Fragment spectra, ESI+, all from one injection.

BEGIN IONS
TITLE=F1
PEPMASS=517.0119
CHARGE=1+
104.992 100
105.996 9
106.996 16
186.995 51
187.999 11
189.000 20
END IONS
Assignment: No confident match or formula. Elutes at 16.6 min.

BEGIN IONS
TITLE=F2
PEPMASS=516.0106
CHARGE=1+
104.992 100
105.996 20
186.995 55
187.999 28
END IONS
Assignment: Unassigned. Elutes at 16.6 min.

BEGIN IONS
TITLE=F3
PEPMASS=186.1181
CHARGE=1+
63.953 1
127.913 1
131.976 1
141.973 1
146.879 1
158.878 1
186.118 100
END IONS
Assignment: Not annotated. Elutes at 16.6 min.

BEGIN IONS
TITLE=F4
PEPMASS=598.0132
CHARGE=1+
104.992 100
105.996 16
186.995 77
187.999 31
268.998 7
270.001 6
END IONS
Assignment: No annotation. Elutes at 16.6 min.

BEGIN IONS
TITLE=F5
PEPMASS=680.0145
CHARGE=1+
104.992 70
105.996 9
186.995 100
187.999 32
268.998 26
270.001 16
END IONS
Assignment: No confident match or formula. Elutes at 16.6 min.

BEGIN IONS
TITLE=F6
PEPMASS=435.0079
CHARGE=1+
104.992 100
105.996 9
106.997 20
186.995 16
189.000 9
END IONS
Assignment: No annotation. Elutes at 16.7 min.

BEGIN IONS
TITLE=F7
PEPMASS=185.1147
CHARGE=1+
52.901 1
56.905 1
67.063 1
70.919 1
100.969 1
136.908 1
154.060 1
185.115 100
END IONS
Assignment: Not annotated. Elutes at 16.7 min.

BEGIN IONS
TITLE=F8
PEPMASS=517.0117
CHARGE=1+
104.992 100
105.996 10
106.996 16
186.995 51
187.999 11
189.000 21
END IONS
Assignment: Unknown. Elutes at 16.7 min.

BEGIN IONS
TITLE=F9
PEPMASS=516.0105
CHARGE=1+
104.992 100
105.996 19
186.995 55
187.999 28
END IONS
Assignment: Unknown. Elutes at 16.7 min.

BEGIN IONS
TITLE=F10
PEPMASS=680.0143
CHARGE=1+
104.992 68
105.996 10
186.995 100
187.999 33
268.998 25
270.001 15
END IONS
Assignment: Unassigned. Elutes at 16.8 min.

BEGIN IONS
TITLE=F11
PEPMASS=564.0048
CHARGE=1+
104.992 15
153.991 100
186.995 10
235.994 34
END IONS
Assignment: Unknown. Elutes at 16.8 min.

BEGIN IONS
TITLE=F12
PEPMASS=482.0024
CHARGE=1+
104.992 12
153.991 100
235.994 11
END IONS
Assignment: No annotation. Elutes at 16.8 min.

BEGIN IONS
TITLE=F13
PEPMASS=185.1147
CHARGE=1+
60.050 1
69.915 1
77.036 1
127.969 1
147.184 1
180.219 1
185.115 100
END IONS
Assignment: Not annotated. Elutes at 16.8 min.

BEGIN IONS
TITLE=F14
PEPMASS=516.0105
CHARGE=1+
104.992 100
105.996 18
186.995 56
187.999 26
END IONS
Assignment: Not annotated. Elutes at 16.9 min.

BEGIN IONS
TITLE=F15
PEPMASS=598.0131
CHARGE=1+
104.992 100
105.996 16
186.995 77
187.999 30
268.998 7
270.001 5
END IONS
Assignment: No annotation. Elutes at 16.9 min.

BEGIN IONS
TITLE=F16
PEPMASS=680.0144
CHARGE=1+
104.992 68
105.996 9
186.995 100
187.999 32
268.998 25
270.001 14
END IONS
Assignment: Unknown. Elutes at 16.9 min.

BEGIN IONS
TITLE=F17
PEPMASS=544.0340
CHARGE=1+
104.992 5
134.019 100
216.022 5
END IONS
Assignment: No annotation. Elutes at 16.9 min.

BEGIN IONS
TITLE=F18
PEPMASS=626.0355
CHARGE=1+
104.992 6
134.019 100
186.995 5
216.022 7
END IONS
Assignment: Not annotated. Elutes at 16.9 min.

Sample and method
Species: Mus musculus
Instrument: Thermo Exactive Plus Orbitrap
Treatment: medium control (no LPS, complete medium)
Time: 9 h
Method: HILIC, positive mode
Material: bone marrow-derived macrophages
Genotype: wild type
Run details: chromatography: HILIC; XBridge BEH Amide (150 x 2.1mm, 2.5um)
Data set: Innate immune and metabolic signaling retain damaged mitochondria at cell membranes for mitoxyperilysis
